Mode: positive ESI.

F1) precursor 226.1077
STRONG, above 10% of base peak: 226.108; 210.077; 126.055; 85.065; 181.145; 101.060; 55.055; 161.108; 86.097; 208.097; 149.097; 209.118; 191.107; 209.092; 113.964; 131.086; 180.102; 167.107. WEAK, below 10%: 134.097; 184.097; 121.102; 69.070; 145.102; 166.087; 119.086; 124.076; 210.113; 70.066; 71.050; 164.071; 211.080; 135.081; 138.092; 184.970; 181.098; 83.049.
Ion formula C11H16NO4+; adduct and structure open. RT = 91 s.
Fragment ions: 55.055 C4H7+ | 69.070 C5H9+ | 70.066 C4H8N+ | 71.050 C4H7O+ | 83.049 C5H7O+ | 85.065 C5H9O+ | 86.097 C5H12N+ | 101.060 C5H9O2+ | 119.086 C9H11+ | 121.102 C9H13+ | 124.076 C7H10NO+ | 126.055 C6H8NO2+ | 131.086 C10H11+ | 134.097 C9H12N+ | 135.081 C9H11O+ | 138.092 C8H12NO+ | 149.097 C10H13O+ | 164.071 C9H10NO2+ | 166.087 C9H12NO2+ | 167.107 C10H15O2+ | 180.102 C10H14NO2+ | 184.097 C9H14NO3+ | 208.097 C11H14NO3+ | 210.077 C10H12NO4+ | 226.108 precursor

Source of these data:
Organism: Homo sapiens
Instrument: Q Exactive
Sample metadata: material form: lyophilized; treatment: omnivore diet; extract: methanol-water (1:1); method: Q Exactive, C18 reverse phase, positive mode; material: feces
Dataset: NIST Human Fecal Material Standards Positive Polarity
